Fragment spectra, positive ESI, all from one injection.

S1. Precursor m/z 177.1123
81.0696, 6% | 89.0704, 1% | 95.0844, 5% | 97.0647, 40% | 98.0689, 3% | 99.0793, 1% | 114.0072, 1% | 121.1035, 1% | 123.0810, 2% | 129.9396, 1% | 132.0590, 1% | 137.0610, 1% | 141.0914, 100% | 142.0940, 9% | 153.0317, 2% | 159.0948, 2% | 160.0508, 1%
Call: Peaks explained: 141.0914 C8H13O2+, 97.0647 C6H9O+, 81.0696 C6H9+. Ion C8H17O4+, likely [M+H]+ of C8H16O4; structure open. Estimated probability 0.98. RT 2.6 min.
Possible structures for C8H16O4 [M+H]+ (probability): CC(O)C1(O)CCC(O)OC1C (in silico) (8%); 2,3-Dihydropyrenophorolic acid, CC(O)CCC(O)CCC(=O)O (4%); something else (88%)

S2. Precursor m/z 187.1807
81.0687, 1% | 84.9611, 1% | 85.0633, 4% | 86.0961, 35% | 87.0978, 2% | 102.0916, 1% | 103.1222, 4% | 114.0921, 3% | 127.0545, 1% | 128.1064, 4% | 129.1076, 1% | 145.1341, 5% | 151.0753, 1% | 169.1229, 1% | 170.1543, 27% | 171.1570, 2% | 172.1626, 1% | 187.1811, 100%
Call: Peaks explained: 170.1543 C10H20NO+, 145.1341 C7H17N2O+, 128.1064 C7H14NO+, 114.0921 C6H12NO+, 103.1222 C5H15N2+, 86.0961 C5H12N+. Ion C10H23N2O+, likely [M+H]+ of C10H22N2O; structure open. Estimated probability 0.97. RT 2.6 min.
Possible structures for C10H22N2O [M+H]+ (probability): C5:0 Cadaverine, CCCCC(=O)NCCCCCN (in silico) (6%); N-(5-aminopentyl)-3-methylbutanamide, CC(C)CC(=O)NCCCCCN (in silico) (5%); something else (89%)

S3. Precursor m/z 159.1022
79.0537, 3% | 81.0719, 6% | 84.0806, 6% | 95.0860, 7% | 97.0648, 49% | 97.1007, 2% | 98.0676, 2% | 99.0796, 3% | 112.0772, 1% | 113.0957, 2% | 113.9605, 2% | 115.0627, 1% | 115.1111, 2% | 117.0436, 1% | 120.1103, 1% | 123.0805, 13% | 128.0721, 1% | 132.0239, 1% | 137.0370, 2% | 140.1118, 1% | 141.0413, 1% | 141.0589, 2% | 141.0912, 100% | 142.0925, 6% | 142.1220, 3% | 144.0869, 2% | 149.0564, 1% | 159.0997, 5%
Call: Assigned ions: 141.0912 C8H13O2+, 97.0648 C6H9O+. Ion C8H15O3+, likely [M+H]+ of C8H14O3; structure open. Estimated probability 0.97. RT 2.7 min.
Possible structures for C8H14O3 [M+H]+ (probability): 7-keto-n-caprylic acid, CC(=O)CCCCCC(=O)O (10%); something else (90%)

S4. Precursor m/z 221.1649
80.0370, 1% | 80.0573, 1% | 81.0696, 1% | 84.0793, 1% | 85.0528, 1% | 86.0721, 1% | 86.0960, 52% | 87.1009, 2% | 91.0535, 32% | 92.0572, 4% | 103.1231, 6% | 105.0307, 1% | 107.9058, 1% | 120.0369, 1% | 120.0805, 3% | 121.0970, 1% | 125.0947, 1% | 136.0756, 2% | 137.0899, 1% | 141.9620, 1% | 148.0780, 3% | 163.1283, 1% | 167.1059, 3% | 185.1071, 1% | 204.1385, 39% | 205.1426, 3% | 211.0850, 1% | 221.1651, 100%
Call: Ion C13H21N2O+, likely [M+H]+ of C13H20N2O; structure open. Likely class: Benzene and substituted derivatives. Estimated probability 0.98. RT 2.7 min.
Possible structures for C13H20N2O [M+H]+ (probability): N-(5-aminopentyl)-2-phenylacetamide, NCCCCCNC(=O)Cc1ccccc1 (in silico) (23%); something else (77%)

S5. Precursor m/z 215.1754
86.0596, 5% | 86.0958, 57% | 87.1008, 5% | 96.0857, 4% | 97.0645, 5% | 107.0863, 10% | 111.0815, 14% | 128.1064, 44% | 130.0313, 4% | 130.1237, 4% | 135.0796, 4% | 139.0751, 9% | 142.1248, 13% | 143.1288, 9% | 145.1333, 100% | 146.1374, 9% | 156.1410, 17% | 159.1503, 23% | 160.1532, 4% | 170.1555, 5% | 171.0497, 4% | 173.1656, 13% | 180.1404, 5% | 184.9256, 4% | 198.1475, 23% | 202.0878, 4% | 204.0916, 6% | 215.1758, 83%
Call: Assigned ions: 145.1333 C7H17N2O+, 128.1064 C7H14NO+, 107.0863 C8H11+, 97.0645 C6H9O+, 86.0958 C5H12N+, 86.0596 C4H8NO+. Ion C11H23N2O2+, likely [M+H]+ of C11H22N2O2; structure open. Estimated probability 0.96. RT 2.8 min.
Possible structures for C11H22N2O2 [M+H]+ (probability): CCCC(=O)NCCCCCNC(C)=O (in silico) (10%); CC(=O)NCCCCCNC(=O)C(C)C (in silico) (5%); something else (85%)

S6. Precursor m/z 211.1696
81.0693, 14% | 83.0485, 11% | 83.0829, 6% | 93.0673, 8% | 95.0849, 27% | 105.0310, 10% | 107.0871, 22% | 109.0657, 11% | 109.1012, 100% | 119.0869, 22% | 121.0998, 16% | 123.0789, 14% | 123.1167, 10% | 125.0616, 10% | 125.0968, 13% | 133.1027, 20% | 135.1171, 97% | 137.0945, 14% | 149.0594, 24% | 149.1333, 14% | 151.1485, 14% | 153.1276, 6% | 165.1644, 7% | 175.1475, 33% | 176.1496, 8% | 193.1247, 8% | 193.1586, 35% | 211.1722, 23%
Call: The ion is C13H23O2+. May be an in-source fragment. Estimated probability 1.00. RT 3.0 min.

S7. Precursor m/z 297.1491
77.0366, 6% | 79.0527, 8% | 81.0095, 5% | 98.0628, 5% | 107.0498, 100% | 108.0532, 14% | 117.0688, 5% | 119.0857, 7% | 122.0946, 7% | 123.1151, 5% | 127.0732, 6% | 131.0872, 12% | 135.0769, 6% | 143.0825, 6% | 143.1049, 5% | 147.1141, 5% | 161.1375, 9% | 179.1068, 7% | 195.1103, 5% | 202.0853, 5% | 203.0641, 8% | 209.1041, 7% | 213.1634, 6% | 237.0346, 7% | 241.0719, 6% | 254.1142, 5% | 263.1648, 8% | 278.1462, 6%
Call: Fragments: 179.1068 C11H15O2+, 107.0498 C7H7O+. The ion is C19H21O3+. Estimated probability 0.96. RT 3.8 min.
Possible structures for C19H20O3 [M+H]+ (probability): Platyphyllenone, O=C(C=CCCc1ccc(O)cc1)CCc1ccc(O)cc1 (19%); something else (81%)

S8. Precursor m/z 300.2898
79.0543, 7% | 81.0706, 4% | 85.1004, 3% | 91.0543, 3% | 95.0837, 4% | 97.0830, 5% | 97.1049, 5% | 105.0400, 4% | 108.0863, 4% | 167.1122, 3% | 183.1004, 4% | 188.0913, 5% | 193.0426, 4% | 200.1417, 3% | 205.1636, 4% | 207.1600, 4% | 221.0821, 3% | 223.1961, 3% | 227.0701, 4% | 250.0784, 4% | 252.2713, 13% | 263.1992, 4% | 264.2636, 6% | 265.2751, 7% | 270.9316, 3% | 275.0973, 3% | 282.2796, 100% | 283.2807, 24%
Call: Assigned ions: 282.2796 C18H36NO+, 79.0543 C6H7+. Ion C18H38NO2+, likely [M+H]+ of C18H37NO2; structure open. Estimated probability 0.94. RT 4.7 min.

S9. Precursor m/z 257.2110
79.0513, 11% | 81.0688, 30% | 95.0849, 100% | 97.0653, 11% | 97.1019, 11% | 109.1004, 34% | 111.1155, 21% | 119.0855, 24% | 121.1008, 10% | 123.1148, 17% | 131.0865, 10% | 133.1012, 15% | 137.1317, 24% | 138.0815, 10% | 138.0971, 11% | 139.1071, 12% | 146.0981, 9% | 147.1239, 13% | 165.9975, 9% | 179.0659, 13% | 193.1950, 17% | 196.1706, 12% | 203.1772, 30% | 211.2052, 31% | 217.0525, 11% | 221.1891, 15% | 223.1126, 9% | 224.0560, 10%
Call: Main product ions: 211.2052 C14H27O+, 109.1004 C8H13+, 95.0849 C7H11+. The ion is C15H29O3+. Estimated probability 0.93. RT 5.0 min.

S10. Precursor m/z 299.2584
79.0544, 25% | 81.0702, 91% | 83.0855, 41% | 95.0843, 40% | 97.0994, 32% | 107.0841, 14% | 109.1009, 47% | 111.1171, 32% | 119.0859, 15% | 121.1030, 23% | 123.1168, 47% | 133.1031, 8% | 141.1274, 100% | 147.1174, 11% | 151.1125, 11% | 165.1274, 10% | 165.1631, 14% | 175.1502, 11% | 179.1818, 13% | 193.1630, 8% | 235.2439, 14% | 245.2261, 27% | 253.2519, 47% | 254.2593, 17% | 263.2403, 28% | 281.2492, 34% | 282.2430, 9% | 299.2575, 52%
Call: Peaks explained: 141.1274 C9H17O+, 109.1009 C8H13+, 81.0702 C6H9+. The ion is C18H35O3+. Estimated probability 1.00. RT 6.1 min.

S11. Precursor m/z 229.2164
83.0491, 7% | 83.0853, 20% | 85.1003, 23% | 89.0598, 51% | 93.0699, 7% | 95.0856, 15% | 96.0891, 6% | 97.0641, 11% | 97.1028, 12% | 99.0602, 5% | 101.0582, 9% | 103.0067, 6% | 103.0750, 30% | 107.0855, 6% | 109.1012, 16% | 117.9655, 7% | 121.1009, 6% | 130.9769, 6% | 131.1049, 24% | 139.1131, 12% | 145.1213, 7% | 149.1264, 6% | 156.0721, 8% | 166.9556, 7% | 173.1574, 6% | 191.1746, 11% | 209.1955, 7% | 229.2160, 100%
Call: Main product ions: 103.0750 C5H11O2+, 85.1003 C6H13+, 83.0853 C6H11+. The ion is C14H29O2+. Likely class: Fatty Acyls. Estimated probability 1.00. RT 6.5 min.
Possible structures for C14H28O2 [M+H]+ (probability): Ethyl dodecanoate, CCCCCCCCCCCC(=O)OCC (10%); Myristic acid, CCCCCCCCCCCCCC(=O)O (5%); something else (85%)

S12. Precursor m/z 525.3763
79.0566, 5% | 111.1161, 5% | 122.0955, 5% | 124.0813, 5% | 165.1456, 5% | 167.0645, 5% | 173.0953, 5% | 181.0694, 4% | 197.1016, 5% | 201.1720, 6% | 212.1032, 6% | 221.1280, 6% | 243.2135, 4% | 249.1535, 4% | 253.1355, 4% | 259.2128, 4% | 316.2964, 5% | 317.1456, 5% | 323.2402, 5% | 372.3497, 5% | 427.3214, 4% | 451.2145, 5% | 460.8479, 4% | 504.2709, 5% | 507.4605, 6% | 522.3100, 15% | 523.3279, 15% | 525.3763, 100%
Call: Unassigned. RT 7.1 min.

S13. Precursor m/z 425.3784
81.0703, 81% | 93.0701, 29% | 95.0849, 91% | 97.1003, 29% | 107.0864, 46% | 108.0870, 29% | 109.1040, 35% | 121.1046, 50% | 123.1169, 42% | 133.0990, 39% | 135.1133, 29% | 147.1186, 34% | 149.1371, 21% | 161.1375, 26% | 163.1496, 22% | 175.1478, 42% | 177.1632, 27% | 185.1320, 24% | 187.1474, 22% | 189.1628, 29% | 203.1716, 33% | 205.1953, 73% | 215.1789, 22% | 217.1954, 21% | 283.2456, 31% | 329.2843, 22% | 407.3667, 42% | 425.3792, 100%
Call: Main product ions: 95.0849 C7H11+, 81.0703 C6H9+. The ion is C30H49O+. Likely class: Prenol lipids. Estimated probability 1.00. RT 8.0 min.
Possible structures (probability): Lupenone, C=C(C)C1CCC2(C)CCC3(C)C(CCC4C5(C)CCC(=O)C(C)(C)C5CCC43C)C12 as [M+H]+ (14%); Betulin, C=C(C)C1CCC2(CO)CCC3(C)C(CCC4C5(C)CCC(O)C(C)(C)C5CCC43C)C12 as [M+H-H2O]+ (10%); Protopanaxadiol, CC(C)=CCCC(C)(O)C1CCC2(C)C1C(O)CC1C3(C)CCC(O)C(C)(C)C3CCC12C as [M+H-2H2O]+ (5%); something else (71%)

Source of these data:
Species: Homo sapiens
MS platform: maXis
Study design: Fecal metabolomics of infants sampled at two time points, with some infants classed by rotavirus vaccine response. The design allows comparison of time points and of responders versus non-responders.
Preparation in this study: Stool extracted with ethanol/methanol, injected in 50% MeOH, C18 reversed-phase UHPLC, Bruker maXis Impact, positive-mode LC-MS/MS.
Extract: ethanol extraction
Material: stool
Recent antibiotic use: <1 month
Project: CMI - UVA Fecal Metabolomics 10.11.2018
Tags: CMI, GNPS, Fecal, Metabolomics
Accession: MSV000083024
